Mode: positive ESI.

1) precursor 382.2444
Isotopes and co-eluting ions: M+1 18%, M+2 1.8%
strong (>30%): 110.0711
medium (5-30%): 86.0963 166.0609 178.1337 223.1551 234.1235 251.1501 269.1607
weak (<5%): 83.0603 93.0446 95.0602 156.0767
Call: The ion is C18H32N5O4+. (p = 1.00). Eluted at 440 s. Energy setting: 50.
Annotated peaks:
- 269.1607 C12H21N4O3+
- 251.1501 C12H19N4O2+
- 234.1235 C12H16N3O2+
- 223.1551 C11H19N4O+
- 178.1337 C10H16N3+
- 166.0609 C7H8N3O2+
- 110.0711 C5H8N3+
- 93.0446 C5H5N2+
- 86.0963 C5H12N+
- 83.0603 C4H7N2+

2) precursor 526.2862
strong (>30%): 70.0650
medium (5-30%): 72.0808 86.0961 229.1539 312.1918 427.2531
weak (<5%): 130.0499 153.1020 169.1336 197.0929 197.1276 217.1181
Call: C24H40N5O8+; most likely C24H39N5O8 as [M+H]+. No structure assigned. (p = 0.97). Eluted at 442 s. Energy setting: 50.
Annotated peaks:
- 312.1918 C15H26N3O4+
- 229.1539 C11H21N2O3+
- 217.1181 C9H17N2O4+
- 169.1336 C9H17N2O+
- 153.1020 C8H13N2O+
- 86.0961 C5H12N+
- 72.0808 C4H10N+
- 70.0650 C4H8N+

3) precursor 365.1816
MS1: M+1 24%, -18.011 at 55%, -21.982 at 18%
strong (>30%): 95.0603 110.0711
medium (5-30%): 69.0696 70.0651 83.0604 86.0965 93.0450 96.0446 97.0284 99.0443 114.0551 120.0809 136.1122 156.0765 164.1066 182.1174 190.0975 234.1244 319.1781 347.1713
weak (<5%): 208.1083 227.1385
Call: Ion formula probably C17H25N4O5+. (p = 0.65). Eluted at 444 s. Energy setting: 50.
Annotated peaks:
- 347.1713 C17H23N4O4+ (H2O lost)
- 234.1244 C12H16N3O2+
- 227.1385 C11H19N2O3+
- 208.1083 C10H14N3O2+
- 190.0975 C10H12N3O+
- 182.1174 C10H16NO2+
- 164.1066 C10H14NO+
- 156.0765 C6H10N3O2+
- 136.1122 C9H14N+
- 120.0809 C8H10N+
- 114.0551 C5H8NO2+
- 110.0711 C5H8N3+
- 99.0443 C5H7O2+
- 97.0284 C5H5O2+
- 96.0446 C5H6NO+
- 95.0603 C5H7N2+
- 93.0450 C5H5N2+
- 86.0965 C5H12N+
- 83.0604 C4H7N2+
- 70.0651 C4H8N+
- 69.0696 C5H9+

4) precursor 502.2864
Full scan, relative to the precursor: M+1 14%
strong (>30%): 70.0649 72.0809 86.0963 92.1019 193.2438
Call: The ion is C22H40N5O8+. This ion alone may not settle the call. (p = 0.94). Eluted at 448 s. Energy setting: 50.
Annotated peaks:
- 86.0963 C5H12N+
- 72.0809 C4H10N+
- 70.0649 C4H8N+

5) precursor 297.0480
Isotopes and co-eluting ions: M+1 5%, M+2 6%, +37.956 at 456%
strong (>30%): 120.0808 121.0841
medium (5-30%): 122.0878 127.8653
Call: The ion is C10H14KN2O6+. This ion alone may not settle the call. (p = 0.97). Eluted at 454 s. Energy setting: 50.
Annotated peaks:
- 120.0808 C8H10N+

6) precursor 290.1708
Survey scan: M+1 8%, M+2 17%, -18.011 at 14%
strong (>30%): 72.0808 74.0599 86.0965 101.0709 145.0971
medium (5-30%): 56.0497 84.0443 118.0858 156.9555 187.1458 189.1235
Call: C12H24N3O5+; most likely C12H23N3O5 as [M+H]+. No structure assigned. (p = 0.99). Eluted at 473 s. Energy setting: 50.
Candidates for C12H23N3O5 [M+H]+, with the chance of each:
- Thr-Ala-Val, CC(NC(=O)C(N)C(C)O)C(=O)NC(C(=O)O)C(C)C: 45%
- Ala-Thr-Val, CC(N)C(=O)NC(C(=O)NC(C(=O)O)C(C)C)C(C)O: 6%
- Thr-Val-Ala, CC(NC(=O)C(NC(=O)C(N)C(C)O)C(C)C)C(=O)O: 4%
- not listed: 45%
Annotated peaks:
- 189.1235 C8H17N2O3+
- 145.0971 C6H13N2O2+
- 118.0858 C5H12NO2+
- 101.0709 C4H9N2O+
- 86.0965 C5H12N+
- 84.0443 C4H6NO+
- 74.0599 C3H8NO+
- 72.0808 C4H10N+
- 56.0497 C3H6N+

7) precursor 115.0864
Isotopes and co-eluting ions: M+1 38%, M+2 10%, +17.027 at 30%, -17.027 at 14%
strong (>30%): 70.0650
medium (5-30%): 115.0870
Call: Unknown. Eluted at 480 s. Energy setting: 50.

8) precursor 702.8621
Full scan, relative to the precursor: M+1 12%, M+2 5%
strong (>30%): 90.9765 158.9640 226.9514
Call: Unassigned. Eluted at 496 s. Energy setting: 50.

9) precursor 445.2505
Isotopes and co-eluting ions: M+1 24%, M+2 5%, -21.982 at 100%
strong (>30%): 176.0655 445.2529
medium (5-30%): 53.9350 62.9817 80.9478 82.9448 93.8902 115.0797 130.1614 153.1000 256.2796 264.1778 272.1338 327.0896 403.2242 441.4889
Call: Not annotated. Eluted at 504 s. Energy setting: 50.

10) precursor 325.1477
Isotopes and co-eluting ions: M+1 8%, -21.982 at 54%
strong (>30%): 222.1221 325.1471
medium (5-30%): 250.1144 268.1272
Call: C12H22N4NaO5+; most likely C12H22N4O5 as [M+Na]+. No structure assigned. (p = 0.97). Eluted at 519 s. Energy setting: 50.
Annotated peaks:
- 325.1471 C12H22N4NaO5+ precursor
- 268.1272 C10H19N3NaO4+ (C2H3NO lost)

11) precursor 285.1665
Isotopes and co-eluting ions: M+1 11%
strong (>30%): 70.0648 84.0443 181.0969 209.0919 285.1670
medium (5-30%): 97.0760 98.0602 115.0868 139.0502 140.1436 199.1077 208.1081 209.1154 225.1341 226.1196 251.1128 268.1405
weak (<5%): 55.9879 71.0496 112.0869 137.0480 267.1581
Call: C11H21N6O3+; most likely C11H20N6O3 as [M+H]+. No structure assigned. (p = 0.86). Eluted at 532 s. Energy setting: 50.
Candidates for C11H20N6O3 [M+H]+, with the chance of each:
- N=C(N)NCCCC1NC(=O)C(CCC(N)=O)NC1=O (in silico): 14%
- not listed: 86%
Annotated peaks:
- 285.1670 C11H21N6O3+ precursor
- 268.1405 C11H18N5O3+ (NH3 lost)
- 225.1341 C10H17N4O2+ (CH4N2O lost)
- 208.1081 C10H14N3O2+ (CH7N3O lost)
- 199.1077 C9H15N2O3+ (C2H6N4 lost)
- 181.0969 C9H13N2O2+
- 139.0502 C6H7N2O2+
- 115.0868 C5H11N2O+
- 112.0869 C5H10N3+
- 98.0602 C5H8NO+
- 97.0760 C5H9N2+
- 84.0443 C4H6NO+
- 71.0496 C4H7O+
- 70.0648 C4H8N+

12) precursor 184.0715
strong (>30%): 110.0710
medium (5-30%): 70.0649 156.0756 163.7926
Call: C7H10N3O3+; most likely C7H9N3O3 as [M+H]+. No structure assigned. (p = 0.91). Eluted at 554 s. Energy setting: 50.
Candidates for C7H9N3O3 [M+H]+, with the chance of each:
- 2-formamido-3-(1H-imidazol-5-yl)propanoic acid, O=CNC(Cc1cnc[nH]1)C(=O)O: 40%
- O=CNC(Cc1ncc[nH]1)C(=O)O (in silico): 3%
- not listed: 57%
Annotated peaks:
- 110.0710 C5H8N3+ (C2H2O3 lost)
- 70.0649 C4H8N+

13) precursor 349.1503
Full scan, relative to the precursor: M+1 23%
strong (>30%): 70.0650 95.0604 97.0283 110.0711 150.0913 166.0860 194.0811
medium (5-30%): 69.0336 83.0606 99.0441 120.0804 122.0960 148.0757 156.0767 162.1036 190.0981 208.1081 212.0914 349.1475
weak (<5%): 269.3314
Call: Ion formula probably C16H21N4O5+. (p = 0.86). Eluted at 558 s. Energy setting: 50.
Annotated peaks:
- 349.1475 C16H21N4O5+ precursor
- 212.0914 C10H14NO4+
- 208.1081 C10H14N3O2+
- 194.0811 C10H12NO3+
- 190.0981 C10H12N3O+
- 166.0860 C9H12NO2+
- 156.0767 C6H10N3O2+
- 150.0913 C9H12NO+
- 148.0757 C9H10NO+
- 122.0960 C8H12N+
- 120.0804 C8H10N+
- 110.0711 C5H8N3+
- 99.0441 C5H7O2+
- 97.0283 C5H5O2+
- 95.0604 C5H7N2+
- 83.0606 C4H7N2+
- 70.0650 C4H8N+
- 69.0336 C4H5O+

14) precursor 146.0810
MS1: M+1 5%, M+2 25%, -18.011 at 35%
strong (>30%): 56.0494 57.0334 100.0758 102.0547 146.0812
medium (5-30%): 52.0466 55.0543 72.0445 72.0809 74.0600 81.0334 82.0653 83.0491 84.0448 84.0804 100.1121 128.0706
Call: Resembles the [M+H]+ spectrum of threonine (CC(O)C(N)C(=O)O, m/z 120.0655); the precursor differs by +C2H2. So [M+H]+ of C6H11NO3. The scaffold is a hypothesis. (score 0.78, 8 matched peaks). Eluted at 559 s. Energy setting: 50.
Annotated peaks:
- 146.0812 C6H12NO3+ precursor
- 128.0706 C6H10NO2+ (H2O lost)
- 102.0547 C4H8NO2+ (C2H4O lost)
- 100.0758 C5H10NO+ (CH2O2 lost)
- 84.0804 C5H10N+ (CH2O3 lost)
- 84.0448 C4H6NO+ (C2H6O2 lost)
- 83.0491 C5H7O+ (CH5NO2 lost)
- 82.0653 C5H8N+ (CH2O2 + H2O lost)
- 74.0600 C3H8NO+ (C3H4O2 lost)
- 72.0445 C3H6NO+ (C3H6O2 lost)
- 57.0334 C3H5O+ (C3H7NO2 lost)
- 56.0494 C3H6N+ (C3H6O3 lost)

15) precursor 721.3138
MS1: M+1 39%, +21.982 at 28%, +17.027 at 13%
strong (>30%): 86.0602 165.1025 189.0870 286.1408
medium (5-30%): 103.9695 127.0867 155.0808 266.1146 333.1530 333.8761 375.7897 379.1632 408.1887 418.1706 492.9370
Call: C31H44F2N10O6P+ fits the precursor and fragments; [M+H]+ of C31H43F2N10O6P. Structure not assigned. Eluted at 581 s. Energy setting: 50.
Annotated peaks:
- 127.0867 C6H11N2O+
- 86.0602 C4H8NO+

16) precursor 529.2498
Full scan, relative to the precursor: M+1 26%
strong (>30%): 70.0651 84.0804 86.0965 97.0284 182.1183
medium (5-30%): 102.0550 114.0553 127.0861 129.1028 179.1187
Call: Formula only (level 4): C32H33FN2O4, [M+H]+. Eluted at 584 s. Energy setting: 50.
Annotated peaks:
- 179.1187 C7H16FN2O2+
- 129.1028 C6H13N2O+
- 127.0861 C6H11N2O+
- 114.0553 C5H8NO2+
- 102.0550 C4H8NO2+
- 97.0284 C5H5O2+
- 86.0965 C5H12N+
- 84.0804 C5H10N+
- 70.0651 C4H8N+

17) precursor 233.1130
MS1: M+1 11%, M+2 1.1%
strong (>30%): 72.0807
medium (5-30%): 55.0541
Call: C9H17N2O5+; most likely C9H16N2O5 as [M+H]+. No structure assigned. (p = 1.00). Eluted at 602 s. Energy setting: 50.
Candidates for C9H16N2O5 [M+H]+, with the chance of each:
- H-val-asp-oh, CC(C)C(N)C(=O)NC(CC(=O)O)C(=O)O: 46%
- not listed: 54%
Annotated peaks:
- 72.0807 C4H10N+
- 55.0541 C4H7+

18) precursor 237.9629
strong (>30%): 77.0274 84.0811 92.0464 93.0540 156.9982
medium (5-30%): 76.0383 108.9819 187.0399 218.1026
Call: No annotation. Eluted at 624 s. Energy setting: 50.

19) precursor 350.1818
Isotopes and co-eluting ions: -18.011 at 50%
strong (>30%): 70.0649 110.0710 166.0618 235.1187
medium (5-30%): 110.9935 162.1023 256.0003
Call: C16H24N5O4+; most likely C16H23N5O4 as [M+H]+. No structure assigned. Class: Polypeptides. (p = 0.99). Eluted at 637 s. Energy setting: 50.
Candidates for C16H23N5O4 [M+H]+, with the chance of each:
- O=C(NC(Cc1cnc[nH]1)C(=O)N1CCCC1C(=O)O)C1CCCN1: 46%
- NC(Cc1cnc[nH]1)C(=O)N1CCCC1C(=O)N1CCCC1C(=O)O: 22%
- not listed: 32%
Annotated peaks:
- 235.1187 C11H15N4O2+
- 166.0618 C7H8N3O2+
- 162.1023 C9H12N3+
- 110.0710 C5H8N3+
- 70.0649 C4H8N+

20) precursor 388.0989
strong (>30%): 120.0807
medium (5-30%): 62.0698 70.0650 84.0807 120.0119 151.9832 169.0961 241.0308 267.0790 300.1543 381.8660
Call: C15H22N3O5S2+; most likely C15H21N3O5S2 as [M+H]+. No structure assigned. (p = 0.98). Eluted at 654 s. Energy setting: 50.
Candidates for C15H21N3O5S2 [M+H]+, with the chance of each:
- NC(CSSCC(NC(=O)C(N)Cc1ccccc1)C(=O)O)C(=O)O (in silico): 20%
- not listed: 80%
Annotated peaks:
- 267.0790 C12H15N2O3S+
- 169.0961 C8H13N2O2+
- 151.9832 C3H6NO2S2+
- 120.0807 C8H10N+
- 120.0119 C3H6NO2S+
- 84.0807 C5H10N+
- 70.0650 C4H8N+

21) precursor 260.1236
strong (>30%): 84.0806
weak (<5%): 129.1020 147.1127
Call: The ion is C10H18N3O5+. (p = 0.99). Eluted at 655 s. Energy setting: 50.
Annotated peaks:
- 129.1020 C6H13N2O+
- 84.0806 C5H10N+

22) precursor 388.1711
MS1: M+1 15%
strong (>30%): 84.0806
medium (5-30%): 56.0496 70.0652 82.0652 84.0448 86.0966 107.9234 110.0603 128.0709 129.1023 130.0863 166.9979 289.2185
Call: Level 4: C16H25N3O8 | [M+H]+. Eluted at 666 s. Energy setting: 50.
Annotated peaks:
- 130.0863 C6H12NO2+
- 129.1023 C6H13N2O+
- 128.0709 C6H10NO2+
- 110.0603 C6H8NO+
- 86.0966 C5H12N+
- 84.0806 C5H10N+
- 84.0448 C4H6NO+
- 82.0652 C5H8N+
- 70.0652 C4H8N+
- 56.0496 C3H6N+

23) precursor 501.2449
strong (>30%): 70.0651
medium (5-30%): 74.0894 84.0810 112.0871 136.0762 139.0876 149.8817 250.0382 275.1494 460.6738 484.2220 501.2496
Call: C24H33N6O6+; most likely C24H32N6O6 as [M+H]+. No structure assigned. (p = 0.96). Eluted at 712 s. Energy setting: 50.
Candidates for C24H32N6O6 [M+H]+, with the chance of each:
- Arg-Tyr-Tyr, NC(N)=NCCCC(N)C(=O)NC(Cc1ccc(O)cc1)C(=O)NC(Cc1ccc(O)cc1)C(=O)O: 49%
- not listed: 51%
Annotated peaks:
- 501.2496 C24H33N6O6+ precursor
- 136.0762 C8H10NO+
- 112.0871 C5H10N3+
- 84.0810 C5H10N+
- 70.0651 C4H8N+

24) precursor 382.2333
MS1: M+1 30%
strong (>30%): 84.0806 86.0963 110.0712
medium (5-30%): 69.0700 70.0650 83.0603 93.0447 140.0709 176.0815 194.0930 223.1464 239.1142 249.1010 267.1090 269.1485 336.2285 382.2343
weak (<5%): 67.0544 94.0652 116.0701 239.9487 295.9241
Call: Formula C19H31N3O5 ([M+H]+), rings plus double bonds: 6. No structure assigned. Eluted at 730 s. Energy setting: 50.
Annotated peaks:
- 382.2343 C19H32N3O5+ precursor
- 336.2285 C18H30N3O3+ (CH2O2 lost)
- 269.1485 C13H21N2O4+
- 239.1142 C12H17NO4+•
- 194.0930 C9H12N3O2+
- 176.0815 C9H10N3O+
- 140.0709 C7H10NO2+
- 116.0701 C5H10NO2+
- 110.0712 C5H8N3+
- 94.0652 C6H8N+
- 93.0447 C5H5N2+
- 86.0963 C5H12N+
- 84.0806 C5H10N+
- 83.0603 C4H7N2+
- 70.0650 C4H8N+
- 69.0700 C5H9+
- 67.0544 C5H7+

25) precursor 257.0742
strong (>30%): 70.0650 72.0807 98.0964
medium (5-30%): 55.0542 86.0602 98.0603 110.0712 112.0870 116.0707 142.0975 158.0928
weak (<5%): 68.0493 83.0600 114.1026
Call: The ion is C8H14N2NaO6+. This ion alone may not settle the call. (p = 0.96). Eluted at 737 s. Energy setting: 50.
Annotated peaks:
- 116.0707 C5H10NO2+
- 98.0964 C6H12N+
- 98.0603 C5H8NO+
- 86.0602 C4H8NO+
- 72.0807 C4H10N+
- 70.0650 C4H8N+
- 68.0493 C4H6N+
- 55.0542 C4H7+

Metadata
Source: Escherichia coli
Acquired on: Thermo Orbitrap Exploris 240
Strain: clinical isolate
Time: 0 h
Dose: 4x MIC
Material: culture supernatant
Dataset: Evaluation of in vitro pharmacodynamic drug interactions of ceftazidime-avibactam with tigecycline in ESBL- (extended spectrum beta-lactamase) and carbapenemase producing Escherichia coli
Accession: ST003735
